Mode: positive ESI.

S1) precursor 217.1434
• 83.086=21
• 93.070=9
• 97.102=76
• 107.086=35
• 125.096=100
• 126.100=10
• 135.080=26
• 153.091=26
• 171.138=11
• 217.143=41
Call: Composition C11H21O4+; not identified further. Retention time: 4.1 min.
Peaks:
  217.143 C11H21O4+ precursor
  171.138 C10H19O2+ (loss of CH2O2)
  153.091 C9H13O2+ (loss of C2H8O2)
  135.080 C9H11O+ (loss of C2H10O3)
  107.086 C8H11+
  97.102 C7H13+
  93.070 C7H9+
  83.086 C6H11+

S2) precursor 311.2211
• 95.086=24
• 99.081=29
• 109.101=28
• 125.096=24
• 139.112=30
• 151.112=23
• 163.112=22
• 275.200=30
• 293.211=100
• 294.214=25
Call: Composition C18H31O4+; not identified further. Retention time: 4.1 min.
Peaks:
  293.211 C18H29O3+ (loss of H2O)
  275.200 C18H27O2+ (loss of 2 H2O)
  163.112 C11H15O+
  151.112 C10H15O+
  139.112 C9H15O+
  109.101 C8H13+
  99.081 C6H11O+
  95.086 C7H11+

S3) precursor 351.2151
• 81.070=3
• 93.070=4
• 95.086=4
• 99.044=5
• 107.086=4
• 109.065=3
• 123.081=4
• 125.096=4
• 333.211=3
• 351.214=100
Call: Composition C18H32NaO5+; not identified further. Another ion of the same compound would help confirm this. Retention time: 4.1 min.
Peaks:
  351.214 C18H32NaO5+ precursor
  109.065 C7H9O+
  107.086 C8H11+
  99.044 C5H7O2+
  95.086 C7H11+
  93.070 C7H9+
  81.070 C6H9+

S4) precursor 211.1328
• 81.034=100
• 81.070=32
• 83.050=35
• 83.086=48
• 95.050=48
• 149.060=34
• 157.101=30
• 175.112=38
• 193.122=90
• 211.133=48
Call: Composition C12H19O3+; not identified further. Retention time: 4.2 min.
Peaks:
  211.133 C12H19O3+ precursor
  193.122 C12H17O2+ (loss of H2O)
  175.112 C12H15O+ (loss of 2 H2O)
  157.101 C12H13+ (loss of 3 H2O)
  149.060 C9H9O2+ (loss of C3H10O)
  95.050 C6H7O+
  83.086 C6H11+
  83.050 C5H7O+
  81.070 C6H9+
  81.034 C5H5O+

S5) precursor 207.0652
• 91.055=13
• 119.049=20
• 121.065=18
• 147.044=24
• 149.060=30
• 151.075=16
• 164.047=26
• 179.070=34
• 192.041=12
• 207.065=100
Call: Composition C11H11O4+; not identified further. Retention time: 4.2 min.
Peaks:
  207.065 C11H11O4+ precursor
  192.041 C10H8O4+•
  179.070 C10H11O3+ (loss of CO)
  164.047 C9H8O3+•
  151.075 C9H11O2+ (loss of C2O2)
  149.060 C9H9O2+ (loss of C2H2O2)
  147.044 C9H7O2+ (loss of C2H4O2)
  121.065 C8H9O+ (loss of C3H2O3)
  119.049 C8H7O+ (loss of C3H4O3)
  91.055 C7H7+

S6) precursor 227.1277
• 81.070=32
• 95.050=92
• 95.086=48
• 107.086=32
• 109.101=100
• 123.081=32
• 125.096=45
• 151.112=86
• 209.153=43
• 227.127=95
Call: Composition C12H19O4+; not identified further. Retention time: 4.2 min.
Peaks:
  227.127 C12H19O4+ precursor
  151.112 C10H15O+ (loss of C2H4O3)
  109.101 C8H13+
  107.086 C8H11+
  95.086 C7H11+
  95.050 C6H7O+
  81.070 C6H9+

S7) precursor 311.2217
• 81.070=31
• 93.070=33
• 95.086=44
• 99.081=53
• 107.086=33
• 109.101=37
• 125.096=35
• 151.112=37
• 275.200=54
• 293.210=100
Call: Composition C18H31O4+; not identified further. Retention time: 4.2 min.
Peaks:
  293.210 C18H29O3+ (loss of H2O)
  275.200 C18H27O2+ (loss of 2 H2O)
  151.112 C10H15O+
  109.101 C8H13+
  107.086 C8H11+
  99.081 C6H11O+
  95.086 C7H11+
  93.070 C7H9+
  81.070 C6H9+

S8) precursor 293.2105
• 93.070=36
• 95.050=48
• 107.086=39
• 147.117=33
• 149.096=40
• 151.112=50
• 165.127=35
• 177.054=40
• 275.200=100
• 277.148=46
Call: Unassigned. Retention time: 4.2 min.

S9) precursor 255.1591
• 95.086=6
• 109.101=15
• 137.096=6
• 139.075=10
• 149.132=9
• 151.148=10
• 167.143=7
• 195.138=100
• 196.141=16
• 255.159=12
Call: Composition C14H23O4+; not identified further. Retention time: 4.3 min.
Peaks:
  255.159 C14H23O4+ precursor
  195.138 C12H19O2+ (loss of C2H4O2)
  167.143 C11H19O+ (loss of C3H4O3)
  151.148 C11H19+
  149.132 C11H17+
  139.075 C8H11O2+
  137.096 C9H13O+
  109.101 C8H13+
  95.086 C7H11+

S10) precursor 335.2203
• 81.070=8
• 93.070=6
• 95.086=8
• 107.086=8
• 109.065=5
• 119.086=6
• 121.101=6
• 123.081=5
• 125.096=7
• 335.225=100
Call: Unassigned. Retention time: 4.3 min.

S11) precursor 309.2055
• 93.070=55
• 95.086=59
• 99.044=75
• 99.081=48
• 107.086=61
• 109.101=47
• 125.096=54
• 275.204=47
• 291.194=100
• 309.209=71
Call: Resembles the [M+H-H2O]+ spectrum of FA 18:3;O2 (m/z 293.2111); the precursor differs by +O. That gives C18H29O4+. The link is tentative. Retention time: 4.4 min.
Peaks:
  309.209 C18H29O4+ precursor
  291.194 C18H27O3+ (loss of H2O)
  109.101 C8H13+
  107.086 C8H11+
  99.081 C6H11O+
  99.044 C5H7O2+
  95.086 C7H11+
  93.070 C7H9+

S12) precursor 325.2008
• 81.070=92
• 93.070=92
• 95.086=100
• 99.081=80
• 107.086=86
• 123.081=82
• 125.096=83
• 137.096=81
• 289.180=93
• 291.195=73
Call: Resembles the [M+H-H2O]+ spectrum of FA 18:3;O2 (m/z 293.2111); the precursor differs by +O2. That gives C18H29O5+. The link is tentative. Retention time: 4.4 min.
Peaks:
  137.096 C9H13O+
  107.086 C8H11+
  95.086 C7H11+
  93.070 C7H9+
  81.070 C6H9+

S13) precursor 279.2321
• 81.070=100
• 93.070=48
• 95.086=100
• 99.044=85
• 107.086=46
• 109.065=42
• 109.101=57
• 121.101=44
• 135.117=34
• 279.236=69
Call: [M+H]+ of C18H30O2. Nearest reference: FA 18:3; the fit is partial. Retention time: 4.5 min.
Peaks:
  135.117 C10H15+
  121.101 C9H13+
  109.101 C8H13+
  109.065 C7H9O+
  107.086 C8H11+
  95.086 C7H11+
  93.070 C7H9+
  81.070 C6H9+

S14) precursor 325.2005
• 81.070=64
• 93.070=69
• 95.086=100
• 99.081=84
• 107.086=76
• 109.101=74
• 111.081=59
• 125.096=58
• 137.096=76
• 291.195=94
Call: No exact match. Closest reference: FA 18:3;O2 ([M+H-H2O]+ 293.2111), shifted by +31.9898 (+O2). Ion formula C18H29O5+. The link is tentative. Retention time: 4.5 min.
Peaks:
  137.096 C9H13O+
  111.081 C7H11O+
  109.101 C8H13+
  107.086 C8H11+
  95.086 C7H11+
  93.070 C7H9+
  81.070 C6H9+

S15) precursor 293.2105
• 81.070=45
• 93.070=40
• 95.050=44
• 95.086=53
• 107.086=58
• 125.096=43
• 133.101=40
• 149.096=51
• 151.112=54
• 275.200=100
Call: Unassigned. Retention time: 4.6 min.

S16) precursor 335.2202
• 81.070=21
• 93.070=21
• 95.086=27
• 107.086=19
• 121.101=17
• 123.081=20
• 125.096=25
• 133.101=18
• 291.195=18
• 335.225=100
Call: Unassigned. Retention time: 4.6 min.

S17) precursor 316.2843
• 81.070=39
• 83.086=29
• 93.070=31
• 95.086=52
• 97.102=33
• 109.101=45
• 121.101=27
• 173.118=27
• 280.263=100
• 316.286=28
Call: Composition C18H38NO3+; not identified further. Class: Fatty Acyls. Retention time: 4.6 min.
Peaks:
  316.286 C18H38NO3+ precursor
  280.263 C18H34NO+ (loss of 2 H2O)
  173.118 C9H17O3+
  121.101 C9H13+
  109.101 C8H13+
  97.102 C7H13+
  95.086 C7H11+
  93.070 C7H9+
  83.086 C6H11+
  81.070 C6H9+

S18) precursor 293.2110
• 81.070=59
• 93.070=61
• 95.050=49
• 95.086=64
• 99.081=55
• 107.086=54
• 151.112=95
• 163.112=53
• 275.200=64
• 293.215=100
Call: Unassigned. Retention time: 4.7 min.

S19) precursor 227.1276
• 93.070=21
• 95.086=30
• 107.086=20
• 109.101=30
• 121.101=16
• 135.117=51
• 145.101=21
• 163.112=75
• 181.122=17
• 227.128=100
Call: Composition C12H19O4+; not identified further. Retention time: 4.7 min.
Peaks:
  227.128 C12H19O4+ precursor
  181.122 C11H17O2+ (loss of CH2O2)
  163.112 C11H15O+ (loss of CH2O2 + H2O)
  145.101 C11H13+ (loss of CH6O4)
  135.117 C10H15+ (loss of C2H4O4)
  121.101 C9H13+
  109.101 C8H13+
  107.086 C8H11+
  95.086 C7H11+
  93.070 C7H9+

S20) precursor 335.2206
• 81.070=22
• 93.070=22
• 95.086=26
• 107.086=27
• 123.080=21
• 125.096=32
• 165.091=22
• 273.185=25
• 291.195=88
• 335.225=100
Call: Unassigned. Retention time: 4.7 min.

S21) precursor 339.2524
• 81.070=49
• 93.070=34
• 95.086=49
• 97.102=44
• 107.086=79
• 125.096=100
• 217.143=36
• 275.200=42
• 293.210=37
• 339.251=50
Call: C20H35O4+; most likely C20H34O4 as [M+H]+. No structure assigned. Retention time: 4.7 min.
Peaks:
  339.251 C20H35O4+ precursor
  293.210 C18H29O3+ (loss of C2H6O)
  275.200 C18H27O2+ (loss of C2H8O2)
  217.143 C11H21O4+
  107.086 C8H11+
  97.102 C7H13+
  95.086 C7H11+
  93.070 C7H9+
  81.070 C6H9+

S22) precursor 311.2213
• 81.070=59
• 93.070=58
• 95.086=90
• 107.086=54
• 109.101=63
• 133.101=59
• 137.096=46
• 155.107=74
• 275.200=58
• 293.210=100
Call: Composition C18H31O4+; not identified further. Retention time: 4.7 min.
Peaks:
  293.210 C18H29O3+ (loss of H2O)
  275.200 C18H27O2+ (loss of 2 H2O)
  155.107 C9H15O2+
  137.096 C9H13O+
  133.101 C10H13+
  109.101 C8H13+
  107.086 C8H11+
  95.086 C7H11+
  93.070 C7H9+
  81.070 C6H9+

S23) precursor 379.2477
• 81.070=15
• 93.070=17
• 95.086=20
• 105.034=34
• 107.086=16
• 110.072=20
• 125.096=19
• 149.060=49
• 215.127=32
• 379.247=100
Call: Composition C22H35O5+; not identified further. Retention time: 4.7 min.
Peaks:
  379.247 C22H35O5+ precursor
  215.127 C11H19O4+
  149.060 C9H9O2+
  107.086 C8H11+
  105.034 C7H5O+
  95.086 C7H11+
  93.070 C7H9+
  81.070 C6H9+

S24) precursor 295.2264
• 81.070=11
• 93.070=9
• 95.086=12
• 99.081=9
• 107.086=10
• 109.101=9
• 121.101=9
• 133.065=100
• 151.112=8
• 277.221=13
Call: C18H31O3+; most likely C18H30O3 as [M+H]+. No structure assigned. Retention time: 4.8 min.
Peaks:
  151.112 C10H15O+
  133.065 C9H9O+
  121.101 C9H13+
  109.101 C8H13+
  107.086 C8H11+
  99.081 C6H11O+
  95.086 C7H11+
  93.070 C7H9+
  81.070 C6H9+

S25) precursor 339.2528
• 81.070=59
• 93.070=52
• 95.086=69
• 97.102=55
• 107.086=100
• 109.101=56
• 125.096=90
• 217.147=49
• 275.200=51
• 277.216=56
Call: C20H35O4+; most likely C20H34O4 as [M+H]+. No structure assigned. Retention time: 4.8 min.
Peaks:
  277.216 C18H29O2+ (loss of C2H6O2)
  275.200 C18H27O2+ (loss of C2H8O2)
  109.101 C8H13+
  107.086 C8H11+
  97.102 C7H13+
  95.086 C7H11+
  93.070 C7H9+
  81.070 C6H9+

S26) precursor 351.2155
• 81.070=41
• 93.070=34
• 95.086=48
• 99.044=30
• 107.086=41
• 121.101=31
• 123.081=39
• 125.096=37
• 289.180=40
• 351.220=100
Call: Unassigned. Retention time: 4.8 min.

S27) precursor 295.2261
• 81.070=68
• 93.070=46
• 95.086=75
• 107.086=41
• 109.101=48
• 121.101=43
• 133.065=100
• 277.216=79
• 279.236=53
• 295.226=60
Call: Composition C18H31O3+; not identified further. Retention time: 4.9 min.
Peaks:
  295.226 C18H31O3+ precursor
  277.216 C18H29O2+ (loss of H2O)
  133.065 C9H9O+
  121.101 C9H13+
  109.101 C8H13+
  107.086 C8H11+
  95.086 C7H11+
  93.070 C7H9+
  81.070 C6H9+

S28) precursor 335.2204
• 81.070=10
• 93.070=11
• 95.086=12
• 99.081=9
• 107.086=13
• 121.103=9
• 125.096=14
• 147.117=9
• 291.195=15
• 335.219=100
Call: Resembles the [M+H-H2O]+ spectrum of FA 18:3;O2 (m/z 293.2111); the precursor differs by +C2H2O. That gives C20H31O4+. The formula is firmer than the structure. Retention time: 4.9 min.
Peaks:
  335.219 C20H31O4+ precursor
  147.117 C11H15+
  107.086 C8H11+
  95.086 C7H11+
  93.070 C7H9+
  81.070 C6H9+

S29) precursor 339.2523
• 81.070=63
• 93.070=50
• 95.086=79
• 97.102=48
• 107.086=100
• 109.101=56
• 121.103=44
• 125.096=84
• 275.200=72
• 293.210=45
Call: C20H35O4+; most likely C20H34O4 as [M+H]+. No structure assigned. Retention time: 4.9 min.
Peaks:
  293.210 C18H29O3+ (loss of C2H6O)
  275.200 C18H27O2+ (loss of C2H8O2)
  109.101 C8H13+
  107.086 C8H11+
  97.102 C7H13+
  95.086 C7H11+
  93.070 C7H9+
  81.070 C6H9+

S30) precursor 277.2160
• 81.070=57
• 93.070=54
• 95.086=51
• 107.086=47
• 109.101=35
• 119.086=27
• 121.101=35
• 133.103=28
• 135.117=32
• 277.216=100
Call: Composition C18H29O2+; not identified further. May be an in-source fragment. Retention time: 5.0 min.
Peaks:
  277.216 C18H29O2+ precursor
  135.117 C10H15+
  121.101 C9H13+
  119.086 C9H11+
  109.101 C8H13+
  107.086 C8H11+
  95.086 C7H11+
  93.070 C7H9+
  81.070 C6H9+

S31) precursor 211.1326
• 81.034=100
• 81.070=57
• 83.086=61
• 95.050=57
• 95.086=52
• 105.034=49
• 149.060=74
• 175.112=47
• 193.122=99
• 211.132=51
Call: Composition C12H19O3+; not identified further. Retention time: 5.0 min.
Peaks:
  211.132 C12H19O3+ precursor
  193.122 C12H17O2+ (loss of H2O)
  175.112 C12H15O+ (loss of 2 H2O)
  149.060 C9H9O2+ (loss of C3H10O)
  105.034 C7H5O+
  95.086 C7H11+
  95.050 C6H7O+
  83.086 C6H11+
  81.070 C6H9+
  81.034 C5H5O+

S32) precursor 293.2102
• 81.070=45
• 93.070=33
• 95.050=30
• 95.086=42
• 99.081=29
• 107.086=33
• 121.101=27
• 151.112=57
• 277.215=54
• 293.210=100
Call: Composition C18H29O3+; not identified further. Class: Fatty Acyls. Retention time: 5.0 min.
Peaks:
  293.210 C18H29O3+ precursor
  151.112 C10H15O+
  121.101 C9H13+
  107.086 C8H11+
  99.081 C6H11O+
  95.086 C7H11+
  95.050 C6H7O+
  93.070 C7H9+
  81.070 C6H9+

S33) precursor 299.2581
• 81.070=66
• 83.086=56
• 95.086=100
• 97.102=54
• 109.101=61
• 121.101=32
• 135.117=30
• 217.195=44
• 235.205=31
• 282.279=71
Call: Composition C18H35O3+; not identified further. Retention time: 5.0 min.
Peaks:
  235.205 C16H27O+ (loss of C2H8O2)
  217.195 C16H25+ (loss of C2H10O3)
  135.117 C10H15+
  121.101 C9H13+
  109.101 C8H13+
  97.102 C7H13+
  95.086 C7H11+
  83.086 C6H11+
  81.070 C6H9+

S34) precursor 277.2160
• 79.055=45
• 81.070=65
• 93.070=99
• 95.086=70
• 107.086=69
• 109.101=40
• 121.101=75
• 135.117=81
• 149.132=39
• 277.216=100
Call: Composition C18H29O2+; not identified further. Retention time: 5.1 min.
Peaks:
  277.216 C18H29O2+ precursor
  149.132 C11H17+
  135.117 C10H15+
  121.101 C9H13+
  109.101 C8H13+
  107.086 C8H11+
  95.086 C7H11+
  93.070 C7H9+
  81.070 C6H9+
  79.055 C6H7+

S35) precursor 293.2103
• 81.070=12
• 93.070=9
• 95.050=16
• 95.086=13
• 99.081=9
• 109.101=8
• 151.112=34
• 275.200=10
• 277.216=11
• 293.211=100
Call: Composition C18H29O3+; not identified further. Retention time: 5.1 min.
Peaks:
  293.211 C18H29O3+ precursor
  275.200 C18H27O2+ (loss of H2O)
  151.112 C10H15O+
  109.101 C8H13+
  99.081 C6H11O+
  95.086 C7H11+
  95.050 C6H7O+
  93.070 C7H9+
  81.070 C6H9+

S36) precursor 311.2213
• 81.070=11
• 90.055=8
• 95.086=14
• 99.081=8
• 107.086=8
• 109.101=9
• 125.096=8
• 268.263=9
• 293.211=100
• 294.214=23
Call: Composition C18H31O4+; not identified further. Retention time: 5.1 min.
Peaks:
  293.211 C18H29O3+ (loss of H2O)
  109.101 C8H13+
  107.086 C8H11+
  99.081 C6H11O+
  95.086 C7H11+
  81.070 C6H9+

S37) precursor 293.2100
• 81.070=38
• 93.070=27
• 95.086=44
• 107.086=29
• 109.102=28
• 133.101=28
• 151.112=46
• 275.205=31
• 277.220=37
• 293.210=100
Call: Composition C18H29O3+; not identified further. Class: Fatty Acyls. Retention time: 5.2 min.
Peaks:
  293.210 C18H29O3+ precursor
  151.112 C10H15O+
  133.101 C10H13+
  109.102 C8H13+
  107.086 C8H11+
  95.086 C7H11+
  93.070 C7H9+
  81.070 C6H9+

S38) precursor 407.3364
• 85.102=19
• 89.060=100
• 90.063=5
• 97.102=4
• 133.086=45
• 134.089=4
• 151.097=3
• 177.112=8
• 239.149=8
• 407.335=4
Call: Formula C22H46O6, ion [M+H]+. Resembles Laureth-5 (CCCCCCCCCCCCOCCOCCOCCOCCOCCO) but not peak for peak; possibly an isomer. Branching and double-bond position are not determined by this spectrum. Belongs to Organic oxygen compounds / Organooxygen compounds. Retention time: 5.4 min.
Peaks:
  407.335 C22H47O6+ precursor
  239.149 C10H23O6+
  151.097 C6H15O4+
  97.102 C7H13+
  85.102 C6H13+

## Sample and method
Sample origin: Homo sapiens
MS platform: Q Exactive
Material: skin swab
Project: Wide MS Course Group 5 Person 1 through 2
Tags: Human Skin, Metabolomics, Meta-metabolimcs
